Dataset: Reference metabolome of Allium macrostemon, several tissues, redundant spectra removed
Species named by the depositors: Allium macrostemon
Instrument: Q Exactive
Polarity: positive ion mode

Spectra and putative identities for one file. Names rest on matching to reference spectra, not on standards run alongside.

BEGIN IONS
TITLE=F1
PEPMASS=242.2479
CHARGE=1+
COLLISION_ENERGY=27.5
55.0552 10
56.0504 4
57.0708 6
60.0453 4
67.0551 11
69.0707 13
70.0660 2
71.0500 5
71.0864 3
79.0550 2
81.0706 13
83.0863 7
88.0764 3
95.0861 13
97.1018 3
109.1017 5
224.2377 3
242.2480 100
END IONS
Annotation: Ion C15H32NO+, likely [M+H]+ of C15H31NO; structure open.
Fragment ions: 55.0552: C4H7+; 56.0504: C3H6N+; 57.0708: C4H9+; 60.0453: C2H6NO+; 67.0551: C5H7+; 69.0707: C5H9+; 70.0660: C4H8N+; 71.0500: C4H7O+; 71.0864: C5H11+; 79.0550: C6H7+; 81.0706: C6H9+; 83.0863: C6H11+; 88.0764: C4H10NO+; 95.0861: C7H11+; 97.1018: C7H13+; 109.1017: C8H13+; 224.2377: C15H30N+ (loss of H2O); 242.2480: C15H32NO+ (precursor)

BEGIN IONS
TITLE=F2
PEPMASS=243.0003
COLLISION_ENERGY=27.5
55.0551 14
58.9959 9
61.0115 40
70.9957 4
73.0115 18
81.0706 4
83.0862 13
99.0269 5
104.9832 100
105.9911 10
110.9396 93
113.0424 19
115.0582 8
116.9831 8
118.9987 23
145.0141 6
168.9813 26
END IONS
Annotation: No annotation.

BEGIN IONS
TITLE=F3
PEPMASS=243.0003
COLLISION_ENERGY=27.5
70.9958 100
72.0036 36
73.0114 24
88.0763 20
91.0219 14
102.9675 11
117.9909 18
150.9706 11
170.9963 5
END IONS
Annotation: Not annotated.

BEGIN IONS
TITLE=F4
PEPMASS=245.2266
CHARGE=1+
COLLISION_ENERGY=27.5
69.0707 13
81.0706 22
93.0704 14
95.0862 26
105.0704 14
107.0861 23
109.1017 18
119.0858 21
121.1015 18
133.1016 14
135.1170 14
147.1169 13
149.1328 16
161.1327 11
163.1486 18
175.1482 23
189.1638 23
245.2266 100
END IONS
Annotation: Composition C18H29+; not identified further.
Fragment ions: 69.0707: C5H9+; 81.0706: C6H9+; 93.0704: C7H9+; 95.0862: C7H11+; 105.0704: C8H9+; 107.0861: C8H11+; 109.1017: C8H13+; 119.0858: C9H11+; 121.1015: C9H13+; 133.1016: C10H13+; 135.1170: C10H15+; 147.1169: C11H15+ (loss of C7H14); 149.1328: C11H17+ (loss of C7H12); 161.1327: C12H17+ (loss of C6H12); 163.1486: C12H19+ (loss of C6H10); 175.1482: C13H19+ (loss of C5H10); 189.1638: C14H21+ (loss of C4H8); 245.2266: C18H29+ (precursor)
Candidates for C18H30O [M+H-H2O]+, with the chance of each: octadeca-7,9,12,15-tetraen-6-ol, CCC=CCC=CCC=CC=CC(O)CCCCC, p=0.44; octadeca-3,6,10,12-tetraen-9-ol, CCC=CCC=CCC(O)C=CC=CCCCCC, p=0.06; octadeca-4,6,9,12-tetraen-3-ol, CCCCCC=CCC=CCC=CC=CC(O)CC, p=0.04; other, p=0.46

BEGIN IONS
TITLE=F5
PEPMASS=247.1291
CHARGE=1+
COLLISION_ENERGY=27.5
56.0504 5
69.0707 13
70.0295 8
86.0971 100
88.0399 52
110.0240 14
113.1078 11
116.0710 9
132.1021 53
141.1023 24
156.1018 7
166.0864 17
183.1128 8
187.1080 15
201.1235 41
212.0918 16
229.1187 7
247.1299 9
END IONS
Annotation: Neutral formula C10H18N2O5 ([M+H]+); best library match aspartylleucine, SMILES CC(C)CC(NC(=O)C(N)CC(=O)O)C(=O)O. Stereochemistry is not determined. (Carboxylic acids and derivatives).
Fragment ions: 56.0504: C3H6N+; 69.0707: C5H9+; 70.0295: C3H4NO+; 86.0971: C5H12N+; 88.0399: C3H6NO2+; 110.0240: C5H4NO2+; 113.1078: C6H13N2+; 116.0710: C5H10NO2+; 132.1021: C6H14NO2+; 141.1023: C7H13N2O+; 156.1018: C8H14NO2+ (loss of C2H5NO3); 166.0864: C9H12NO2+ (loss of CH7NO3); 183.1128: C9H15N2O2+ (loss of CH2O2 + H2O); 187.1080: C8H15N2O3+ (loss of C2H4O2); 201.1235: C9H17N2O3+ (loss of CH2O2); 212.0918: C10H14NO4+ (loss of H2O + NH3); 229.1187: C10H17N2O4+ (loss of H2O); 247.1299: C10H19N2O5+ (precursor)

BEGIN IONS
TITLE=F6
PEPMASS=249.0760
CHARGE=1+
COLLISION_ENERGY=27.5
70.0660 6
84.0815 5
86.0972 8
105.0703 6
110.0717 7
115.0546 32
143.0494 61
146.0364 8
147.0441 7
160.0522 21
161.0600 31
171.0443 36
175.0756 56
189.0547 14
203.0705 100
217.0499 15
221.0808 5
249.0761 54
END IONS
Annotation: Composition C13H13O5+; not identified further.
Fragment ions: 105.0703: C8H9+; 115.0546: C9H7+; 143.0494: C10H7O+; 147.0441: C9H7O2+; 160.0522: C10H8O2+•; 161.0600: C10H9O2+ (loss of C3H4O3); 171.0443: C11H7O2+ (loss of C2H6O3); 175.0756: C11H11O2+ (loss of C2H2O3); 189.0547: C11H9O3+ (loss of C2H4O2); 203.0705: C12H11O3+ (loss of CH2O2); 217.0499: C12H9O4+ (loss of CH4O); 221.0808: C12H13O4+ (loss of CO); 249.0761: C13H13O5+ (precursor)

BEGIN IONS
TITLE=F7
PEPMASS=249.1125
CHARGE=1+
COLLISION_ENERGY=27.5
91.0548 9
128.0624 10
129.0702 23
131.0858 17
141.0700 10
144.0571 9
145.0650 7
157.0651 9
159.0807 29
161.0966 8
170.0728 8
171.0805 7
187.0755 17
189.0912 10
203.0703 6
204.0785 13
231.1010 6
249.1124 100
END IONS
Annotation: Precursor ion composition C14H17O4+; no structure assigned.
Fragment ions: 91.0548: C7H7+; 128.0624: C10H8+•; 129.0702: C10H9+; 131.0858: C10H11+; 141.0700: C11H9+; 144.0571: C10H8O+•; 145.0650: C10H9O+; 157.0651: C11H9O+ (loss of C3H8O3); 159.0807: C11H11O+ (loss of C3H6O3); 161.0966: C11H13O+ (loss of C3H4O3); 170.0728: C12H10O+•; 171.0805: C12H11O+ (loss of C2H6O3); 187.0755: C12H11O2+ (loss of C2H6O2); 189.0912: C12H13O2+ (loss of C2H4O2); 203.0703: C12H11O3+ (loss of C2H6O); 204.0785: C12H12O3+•; 231.1010: C14H15O3+ (loss of H2O); 249.1124: C14H17O4+ (precursor)

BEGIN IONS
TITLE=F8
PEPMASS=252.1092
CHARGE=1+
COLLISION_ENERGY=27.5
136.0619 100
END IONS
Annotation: [M+H]+, C10H13N5O3, Nc1ncnc2c1ncn2C1CC(O)C(CO)O1, Deoxyadenosine [level 2] Alternative with the same formula: 5'-deoxyadenosine (CC1OC(n2cnc3c(N)ncnc32)C(O)C1O). (Purine nucleosides).
Fragment ions: 136.0619: C5H6N5+

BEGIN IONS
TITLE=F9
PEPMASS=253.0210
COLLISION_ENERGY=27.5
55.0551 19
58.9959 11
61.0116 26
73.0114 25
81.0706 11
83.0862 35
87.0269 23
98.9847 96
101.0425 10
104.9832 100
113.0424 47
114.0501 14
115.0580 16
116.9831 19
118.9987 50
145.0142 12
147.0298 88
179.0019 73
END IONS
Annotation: No confident match or formula.

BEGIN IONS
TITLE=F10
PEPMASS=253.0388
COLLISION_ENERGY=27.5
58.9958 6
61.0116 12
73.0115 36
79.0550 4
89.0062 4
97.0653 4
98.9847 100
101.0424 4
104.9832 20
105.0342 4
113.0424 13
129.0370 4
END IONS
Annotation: Unknown.

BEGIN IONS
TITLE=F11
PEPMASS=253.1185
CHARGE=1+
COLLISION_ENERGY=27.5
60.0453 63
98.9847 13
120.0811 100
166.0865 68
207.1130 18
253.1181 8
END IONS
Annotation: Ser-phe, NC(CO)C(=O)NC(Cc1ccccc1)C(=O)O or a close isomer (C12H16N2O4, [M+H]+). Class: Carboxylic acids and derivatives.
Fragment ions: 60.0453: C2H6NO+; 120.0811: C8H10N+; 166.0865: C9H12NO2+ (loss of C3H5NO2); 207.1130: C11H15N2O2+ (loss of CH2O2); 253.1181: C12H17N2O4+ (precursor)
Candidates for C12H16N2O4 [M+H]+, with the chance of each: Ser-phe, NC(CO)C(=O)NC(Cc1ccccc1)C(=O)O, p=0.94; other, p=0.06

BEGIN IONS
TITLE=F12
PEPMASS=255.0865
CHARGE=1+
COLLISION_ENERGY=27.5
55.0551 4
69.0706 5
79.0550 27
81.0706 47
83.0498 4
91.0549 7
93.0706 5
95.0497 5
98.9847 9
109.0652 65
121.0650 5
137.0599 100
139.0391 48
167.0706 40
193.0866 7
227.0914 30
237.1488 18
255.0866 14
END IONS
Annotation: Composition C12H15O6+; not identified further.
Fragment ions: 55.0551: C4H7+; 69.0706: C5H9+; 79.0550: C6H7+; 81.0706: C6H9+; 83.0498: C5H7O+; 91.0549: C7H7+; 93.0706: C7H9+; 95.0497: C6H7O+; 109.0652: C7H9O+; 121.0650: C8H9O+; 137.0599: C8H9O2+; 139.0391: C7H7O3+; 167.0706: C9H11O3+ (loss of C3H4O3); 193.0866: C11H13O3+ (loss of CH2O3); 227.0914: C11H15O5+ (loss of CO); 255.0866: C12H15O6+ (precursor)

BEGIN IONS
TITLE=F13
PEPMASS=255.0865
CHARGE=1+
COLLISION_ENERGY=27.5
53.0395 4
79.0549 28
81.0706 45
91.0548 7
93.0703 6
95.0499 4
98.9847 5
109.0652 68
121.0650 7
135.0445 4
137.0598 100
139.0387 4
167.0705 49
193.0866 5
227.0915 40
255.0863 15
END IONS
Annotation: Composition C12H15O6+; not identified further.
Fragment ions: 53.0395: C4H5+; 79.0549: C6H7+; 81.0706: C6H9+; 91.0548: C7H7+; 93.0703: C7H9+; 95.0499: C6H7O+; 109.0652: C7H9O+; 121.0650: C8H9O+; 135.0445: C8H7O2+; 137.0598: C8H9O2+; 139.0387: C7H7O3+; 167.0705: C9H11O3+ (loss of C3H4O3); 193.0866: C11H13O3+ (loss of CH2O3); 227.0915: C11H15O5+ (loss of CO); 255.0863: C12H15O6+ (precursor)

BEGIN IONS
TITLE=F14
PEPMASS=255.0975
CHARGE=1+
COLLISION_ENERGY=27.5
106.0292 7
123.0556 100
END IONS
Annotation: [M]+, C11H15N2O5, NC(=O)c1ccc[n+](C2OC(CO)C(O)C2O)c1, Nicotinamide riboside [level 2]. Class: Organic oxygen compounds > Organooxygen compounds.
Fragment ions: 106.0292: C6H4NO+; 123.0556: C6H7N2O+

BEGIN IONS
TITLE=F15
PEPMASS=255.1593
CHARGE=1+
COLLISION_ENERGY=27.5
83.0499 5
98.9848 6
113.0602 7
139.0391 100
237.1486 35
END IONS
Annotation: Ion C14H23O4+, likely [M+H]+ of C14H22O4; structure open.
Fragment ions: 83.0499: C5H7O+; 113.0602: C6H9O2+; 139.0391: C7H7O3+; 237.1486: C14H21O3+ (loss of H2O)
Candidates for C14H22O4 [M+H]+, with the chance of each: Cc1c(CCCCC(C)(C)O)oc(=O)c(C)c1O (in silico), p=0.08; CCCCCC(O)Cc1cc(OC)c(C)c(=O)o1 (in silico), p=0.03; other, p=0.89

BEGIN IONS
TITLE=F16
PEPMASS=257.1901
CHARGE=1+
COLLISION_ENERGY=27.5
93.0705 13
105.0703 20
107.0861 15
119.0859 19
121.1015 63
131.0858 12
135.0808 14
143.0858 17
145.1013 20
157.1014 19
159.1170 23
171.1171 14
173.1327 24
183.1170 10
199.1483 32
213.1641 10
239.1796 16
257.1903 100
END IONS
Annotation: Composition C18H25O+; not identified further. Class: Prenol lipids.
Fragment ions: 93.0705: C7H9+; 105.0703: C8H9+; 107.0861: C8H11+; 119.0859: C9H11+; 121.1015: C9H13+; 131.0858: C10H11+; 135.0808: C9H11O+; 143.0858: C11H11+; 145.1013: C11H13+; 157.1014: C12H13+; 159.1170: C12H15+ (loss of C6H10O); 171.1171: C13H15+ (loss of C5H10O); 173.1327: C13H17+ (loss of C5H8O); 183.1170: C14H15+ (loss of C4H10O); 199.1483: C15H19+ (loss of C3H6O); 213.1641: C16H21+ (loss of C2H4O); 239.1796: C18H23+ (loss of H2O); 257.1903: C18H25O+ (precursor)

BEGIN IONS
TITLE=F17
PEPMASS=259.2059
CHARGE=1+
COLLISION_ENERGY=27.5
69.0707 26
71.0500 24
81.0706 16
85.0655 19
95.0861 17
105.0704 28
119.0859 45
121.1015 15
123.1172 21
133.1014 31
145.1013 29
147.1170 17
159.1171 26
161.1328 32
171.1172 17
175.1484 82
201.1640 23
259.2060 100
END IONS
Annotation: Composition C18H27O+; not identified further. Class: Prenol lipids.
Fragment ions: 69.0707: C5H9+; 71.0500: C4H7O+; 81.0706: C6H9+; 85.0655: C5H9O+; 95.0861: C7H11+; 105.0704: C8H9+; 119.0859: C9H11+; 121.1015: C9H13+; 123.1172: C9H15+; 133.1014: C10H13+; 145.1013: C11H13+; 147.1170: C11H15+; 159.1171: C12H15+; 161.1328: C12H17+ (loss of C6H10O); 171.1172: C13H15+ (loss of C5H12O); 175.1484: C13H19+ (loss of C5H8O); 201.1640: C15H21+ (loss of C3H6O); 259.2060: C18H27O+ (precursor)

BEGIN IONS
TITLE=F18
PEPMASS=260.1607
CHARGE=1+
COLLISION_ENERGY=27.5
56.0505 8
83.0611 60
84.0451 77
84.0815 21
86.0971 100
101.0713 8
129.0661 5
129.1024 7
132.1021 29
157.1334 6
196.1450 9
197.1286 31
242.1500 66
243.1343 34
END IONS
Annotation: Ion C11H22N3O4+, likely [M+H]+ of C11H21N3O4; structure open. Class: Carboxylic acids and derivatives.
Fragment ions: 56.0505: C3H6N+; 83.0611: C4H7N2+; 84.0451: C4H6NO+; 84.0815: C5H10N+; 86.0971: C5H12N+; 101.0713: C4H9N2O+; 129.0661: C5H9N2O2+; 129.1024: C6H13N2O+; 132.1021: C6H14NO2+; 157.1334: C8H17N2O+; 196.1450: C10H18N3O+ (loss of CH2O2 + H2O); 197.1286: C10H17N2O2+ (loss of CH5NO2); 242.1500: C11H20N3O3+ (loss of H2O); 243.1343: C11H19N2O4+ (loss of NH3)
Candidates for C11H21N3O4 [M+H]+, with the chance of each: Gln-Ile, CCC(C)C(NC(=O)C(N)CCC(N)=O)C(=O)O, p=0.10; Gln-Leu, CC(C)CC(NC(=O)C(N)CCC(N)=O)C(=O)O, p=0.06; other, p=0.84

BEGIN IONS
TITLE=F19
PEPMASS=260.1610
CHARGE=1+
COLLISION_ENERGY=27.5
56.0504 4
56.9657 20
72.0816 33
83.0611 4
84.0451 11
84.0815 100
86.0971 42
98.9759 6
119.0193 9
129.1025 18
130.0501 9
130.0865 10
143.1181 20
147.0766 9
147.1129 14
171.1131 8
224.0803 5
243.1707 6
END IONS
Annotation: Ion C11H22N3O4+, likely [M+H]+ of C11H21N3O4; structure open.
Fragment ions: 56.0504: C3H6N+; 72.0816: C4H10N+; 83.0611: C4H7N2+; 84.0451: C4H6NO+; 84.0815: C5H10N+; 86.0971: C5H12N+; 129.1025: C6H13N2O+; 130.0501: C5H8NO3+; 130.0865: C6H12NO2+; 143.1181: C7H15N2O+; 147.0766: C5H11N2O3+; 147.1129: C6H15N2O2+; 171.1131: C8H15N2O2+ (loss of C3H7NO2)

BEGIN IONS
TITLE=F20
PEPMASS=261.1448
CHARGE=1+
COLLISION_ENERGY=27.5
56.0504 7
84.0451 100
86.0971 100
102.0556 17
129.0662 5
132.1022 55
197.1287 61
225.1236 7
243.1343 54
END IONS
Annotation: Ion C11H21N2O5+, likely [M+H]+ of C11H20N2O5; structure open. Class: Carboxylic acids and derivatives.
Fragment ions: 56.0504: C3H6N+; 84.0451: C4H6NO+; 86.0971: C5H12N+; 102.0556: C4H8NO2+; 129.0662: C5H9N2O2+; 132.1022: C6H14NO2+; 197.1287: C10H17N2O2+ (loss of CH2O2 + H2O); 225.1236: C11H17N2O3+ (loss of 2 H2O); 243.1343: C11H19N2O4+ (loss of H2O)
Candidates for C11H20N2O5 [M+H]+, with the chance of each: glutamylisoleucine, CCC(C)C(NC(=O)C(N)CCC(=O)O)C(=O)O, p=0.43; Glu-Leu, CC(C)CC(NC(=O)C(N)CCC(=O)O)C(=O)O, p=0.03; gamma-Glu-Ile, CCC(C)C(NC(=O)CCC(N)C(=O)O)C(=O)O, p=0.03; other, p=0.51

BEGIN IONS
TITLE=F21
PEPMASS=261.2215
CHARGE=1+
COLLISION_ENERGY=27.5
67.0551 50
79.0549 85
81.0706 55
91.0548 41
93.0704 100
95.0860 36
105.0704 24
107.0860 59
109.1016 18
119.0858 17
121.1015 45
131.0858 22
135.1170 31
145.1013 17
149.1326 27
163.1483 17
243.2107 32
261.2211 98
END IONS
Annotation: Composition C18H29O+; not identified further.
Fragment ions: 67.0551: C5H7+; 79.0549: C6H7+; 81.0706: C6H9+; 91.0548: C7H7+; 93.0704: C7H9+; 95.0860: C7H11+; 105.0704: C8H9+; 107.0860: C8H11+; 109.1016: C8H13+; 119.0858: C9H11+; 121.1015: C9H13+; 131.0858: C10H11+; 135.1170: C10H15+; 145.1013: C11H13+; 149.1326: C11H17+; 163.1483: C12H19+ (loss of C6H10O); 243.2107: C18H27+ (loss of H2O); 261.2211: C18H29O+ (precursor)

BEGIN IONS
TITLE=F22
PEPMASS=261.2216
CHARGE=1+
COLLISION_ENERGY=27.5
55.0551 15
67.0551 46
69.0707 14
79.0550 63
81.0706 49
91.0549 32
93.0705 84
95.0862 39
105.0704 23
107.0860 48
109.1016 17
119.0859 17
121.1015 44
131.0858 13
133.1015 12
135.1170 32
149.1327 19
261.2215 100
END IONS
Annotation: Composition C18H29O+; not identified further.
Fragment ions: 55.0551: C4H7+; 67.0551: C5H7+; 69.0707: C5H9+; 79.0550: C6H7+; 81.0706: C6H9+; 91.0549: C7H7+; 93.0705: C7H9+; 95.0862: C7H11+; 105.0704: C8H9+; 107.0860: C8H11+; 109.1016: C8H13+; 119.0859: C9H11+; 121.1015: C9H13+; 131.0858: C10H11+; 133.1015: C10H13+; 135.1170: C10H15+; 149.1327: C11H17+; 261.2215: C18H29O+ (precursor)

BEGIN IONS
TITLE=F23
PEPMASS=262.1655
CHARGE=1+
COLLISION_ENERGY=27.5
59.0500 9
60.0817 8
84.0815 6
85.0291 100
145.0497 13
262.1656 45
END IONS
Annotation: CAR 5:0;O, C12H23NO5, [M+H]+; acylcarnitine by its class-specific fragments.
Fragment ions: 59.0500: C3H7O+; 60.0817: C3H10N+; 84.0815: C5H10N+; 85.0291: C4H5O2+; 145.0497: C6H9O4+; 262.1656: C12H24NO5+ (precursor)

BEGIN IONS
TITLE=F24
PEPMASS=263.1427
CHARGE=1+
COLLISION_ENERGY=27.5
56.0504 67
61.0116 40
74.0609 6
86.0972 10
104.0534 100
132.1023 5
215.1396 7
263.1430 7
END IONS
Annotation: Ion C11H23N2O3S+, likely [M+H]+ of C11H22N2O3S; structure open. Class: Carboxylic acids and derivatives.
Fragment ions: 56.0504: C3H6N+; 61.0116: C2H5S+; 74.0609: C3H8NO+; 86.0972: C5H12N+; 104.0534: C4H10NS+; 132.1023: C6H14NO2+; 215.1396: C10H19N2O3+ (loss of CH4S); 263.1430: C11H23N2O3S+ (precursor)
Candidates for C11H22N2O3S [M+H]+, with the chance of each: methionylisoleucine, CCC(C)C(NC(=O)C(N)CCSC)C(=O)O, p=0.42; Met-Leu, CSCCC(N)C(=O)NC(CC(C)C)C(=O)O, p=0.17; other, p=0.41

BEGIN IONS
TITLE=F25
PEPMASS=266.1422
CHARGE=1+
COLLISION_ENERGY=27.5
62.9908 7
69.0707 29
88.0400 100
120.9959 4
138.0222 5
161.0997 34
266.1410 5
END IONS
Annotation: Ion C11H24NO4S+, likely [M+H]+ of C11H23NO4S; structure open. Class: Carboxylic acids and derivatives.
Fragment ions: 62.9908: CH3OS+; 69.0707: C5H9+; 88.0400: C3H6NO2+; 120.9959: C3H5O3S+; 138.0222: C3H8NO3S+; 161.0997: C8H17OS+; 266.1410: C11H24NO4S+ (precursor)

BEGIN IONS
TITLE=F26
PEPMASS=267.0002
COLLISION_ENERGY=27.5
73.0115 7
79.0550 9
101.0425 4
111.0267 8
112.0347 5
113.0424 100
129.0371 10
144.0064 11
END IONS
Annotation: Unknown.

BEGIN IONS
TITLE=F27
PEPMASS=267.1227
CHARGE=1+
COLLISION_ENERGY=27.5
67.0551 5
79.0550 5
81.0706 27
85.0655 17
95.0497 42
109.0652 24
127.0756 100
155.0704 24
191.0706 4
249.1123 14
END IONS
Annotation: Composition C14H19O5+; not identified further.
Fragment ions: 67.0551: C5H7+; 79.0550: C6H7+; 81.0706: C6H9+; 85.0655: C5H9O+; 95.0497: C6H7O+; 109.0652: C7H9O+; 127.0756: C7H11O2+; 155.0704: C8H11O3+; 191.0706: C11H11O3+ (loss of C3H8O2); 249.1123: C14H17O4+ (loss of H2O)

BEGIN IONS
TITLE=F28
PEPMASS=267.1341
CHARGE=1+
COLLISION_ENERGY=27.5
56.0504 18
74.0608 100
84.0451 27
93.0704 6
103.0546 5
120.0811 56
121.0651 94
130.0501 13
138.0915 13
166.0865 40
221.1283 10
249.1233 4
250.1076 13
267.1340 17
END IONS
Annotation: Ion C13H19N2O4+, likely [M+H]+ of C13H18N2O4; structure open. Class: Carboxylic acids and derivatives.
Fragment ions: 56.0504: C3H6N+; 74.0608: C3H8NO+; 84.0451: C4H6NO+; 93.0704: C7H9+; 103.0546: C8H7+; 120.0811: C8H10N+; 121.0651: C8H9O+; 130.0501: C5H8NO3+; 138.0915: C8H12NO+; 166.0865: C9H12NO2+; 221.1283: C12H17N2O2+ (loss of CH2O2); 249.1233: C13H17N2O3+ (loss of H2O); 250.1076: C13H16NO4+ (loss of NH3); 267.1340: C13H19N2O4+ (precursor)
Candidates for C13H18N2O4 [M+H]+, with the chance of each: gamma-glutamyltyramine, NC(CCC(=O)NCCc1ccc(O)cc1)C(=O)O, p=0.35; NC(=O)CCC(NCCc1ccc(O)cc1)C(=O)O, p=0.03; other, p=0.62

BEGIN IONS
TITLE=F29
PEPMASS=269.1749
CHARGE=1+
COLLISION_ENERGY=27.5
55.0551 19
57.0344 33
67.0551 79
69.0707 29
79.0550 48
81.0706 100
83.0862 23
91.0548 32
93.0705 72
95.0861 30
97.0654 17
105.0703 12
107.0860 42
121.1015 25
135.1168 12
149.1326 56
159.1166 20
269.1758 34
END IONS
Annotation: Composition C15H25O4+; not identified further.
Fragment ions: 55.0551: C4H7+; 57.0344: C3H5O+; 67.0551: C5H7+; 69.0707: C5H9+; 79.0550: C6H7+; 81.0706: C6H9+; 83.0862: C6H11+; 91.0548: C7H7+; 93.0705: C7H9+; 95.0861: C7H11+; 97.0654: C6H9O+; 105.0703: C8H9+; 107.0860: C8H11+; 121.1015: C9H13+; 135.1168: C10H15+; 149.1326: C11H17+; 159.1166: C12H15+; 269.1758: C15H25O4+ (precursor)
